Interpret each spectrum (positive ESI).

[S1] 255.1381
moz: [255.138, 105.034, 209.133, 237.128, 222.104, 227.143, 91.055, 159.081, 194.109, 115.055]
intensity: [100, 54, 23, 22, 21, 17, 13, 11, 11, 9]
label: ["C17H19O2+ (precursor)", "C7H5O+", "C16H17+", "C17H17O+", "C16H14O+•", null, "C7H7+", "C11H11O+", "C15H14+•", "C9H7+"]
ID: Composition C17H19O2+; not identified further. Estimated probability 1.00. RT 594 s.

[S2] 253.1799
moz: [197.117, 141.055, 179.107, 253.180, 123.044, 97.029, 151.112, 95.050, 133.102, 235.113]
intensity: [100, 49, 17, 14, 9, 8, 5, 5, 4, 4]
label: ["C11H17O3+", "C7H9O3+", "C11H15O2+", "C15H25O3+ (precursor)", "C7H7O2+", "C5H5O2+", "C10H15O+", "C6H7O+", "C10H13+", null]
ID: Composition C15H25O3+; not identified further. Estimated probability 1.00. RT 595 s.

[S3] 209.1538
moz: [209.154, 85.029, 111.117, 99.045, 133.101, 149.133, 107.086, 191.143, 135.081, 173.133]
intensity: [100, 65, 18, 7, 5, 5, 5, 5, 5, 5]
label: ["C13H21O2+ (precursor)", "C4H5O2+", "C8H15+", "C5H7O2+", "C10H13+", "C11H17+", "C8H11+", "C13H19O+", "C9H11O+", "C13H17+"]
ID: Composition C13H21O2+; not identified further. Estimated probability 1.00. RT 596 s.

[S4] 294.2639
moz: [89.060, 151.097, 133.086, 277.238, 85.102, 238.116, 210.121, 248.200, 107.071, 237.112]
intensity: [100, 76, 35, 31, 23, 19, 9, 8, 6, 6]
label: [null, "C6H15O4+", null, "C15H33O4+", "C6H13+", null, null, null, "C4H11O3+", null]
ID: C15H36NO4+; most likely C15H32O4 as [M+NH4]+. No structure assigned. Likely class: Organooxygen compounds. Estimated probability 0.95. RT 602 s.
Ranked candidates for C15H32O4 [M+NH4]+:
  2-[2-(2-nonoxyethoxy)ethoxy]ethanol, CCCCCCCCCOCCOCCOCCO: 45%
  2-[2-[2-(7-methyloctoxy)ethoxy]ethoxy]ethanol, CC(C)CCCCCCOCCOCCOCCO: 4%
  none of these: 51%

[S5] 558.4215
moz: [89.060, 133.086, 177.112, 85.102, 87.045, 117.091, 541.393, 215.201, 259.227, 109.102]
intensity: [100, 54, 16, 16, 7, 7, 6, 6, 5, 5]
label: ["C4H9O2+", "C6H13O3+", "C8H17O4+", "C6H13+", "C4H7O2+", "C6H13O2+", null, "C13H27O2+", "C15H31O3+", "C8H13+"]
ID: C27H60NO10+; most likely C27H56O10 as [M+NH4]+. No structure assigned. Estimated probability 0.99. RT 600 s.
Ranked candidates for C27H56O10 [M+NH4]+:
  CCCCCCCCCOCCOCCOCCOCCOCCOCCOCCOCCOCCO: 19%
  none of these: 81%

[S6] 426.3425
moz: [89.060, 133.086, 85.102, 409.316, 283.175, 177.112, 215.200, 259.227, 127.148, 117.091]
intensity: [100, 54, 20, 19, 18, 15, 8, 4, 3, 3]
label: ["C4H9O2+", "C6H13O3+", "C6H13+", "C21H45O7+", "C12H27O7+", "C8H17O4+", null, null, null, null]
ID: C21H48NO7+; most likely C21H44O7 as [M+NH4]+. No structure assigned. Estimated probability 0.98. RT 601 s.
Ranked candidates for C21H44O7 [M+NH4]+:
  CCCCCCCCCOCCOCCOCCOCCOCCOCCO: 49%
  none of these: 51%

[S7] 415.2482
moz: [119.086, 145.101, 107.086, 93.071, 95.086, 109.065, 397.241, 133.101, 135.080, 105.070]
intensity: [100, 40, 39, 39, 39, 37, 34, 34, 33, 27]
label: ["C9H11+", "C11H13+", "C8H11+", "C7H9+", "C7H11+", "C7H9O+", null, "C10H13+", "C9H11O+", "C8H9+"]
ID: C25H35O5+ fits the precursor and fragments; [M+H]+ of C25H34O5. Structure not assigned. RT 597 s.

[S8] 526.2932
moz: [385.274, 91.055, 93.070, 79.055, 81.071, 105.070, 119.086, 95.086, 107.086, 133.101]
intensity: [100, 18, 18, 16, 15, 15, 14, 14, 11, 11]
label: [null, "C7H7+", "C7H9+", "C6H7+", "C6H9+", "C8H9+", "C9H11+", "C7H11+", "C8H11+", "C10H13+"]
ID: LPE 22:6, C27H44NO7P, [M+H]+; lysophosphatidylethanolamine by its class-specific fragments. RT 595 s.

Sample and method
Source given for the study: environmental samples
MS platform: Q Exactive
Preparation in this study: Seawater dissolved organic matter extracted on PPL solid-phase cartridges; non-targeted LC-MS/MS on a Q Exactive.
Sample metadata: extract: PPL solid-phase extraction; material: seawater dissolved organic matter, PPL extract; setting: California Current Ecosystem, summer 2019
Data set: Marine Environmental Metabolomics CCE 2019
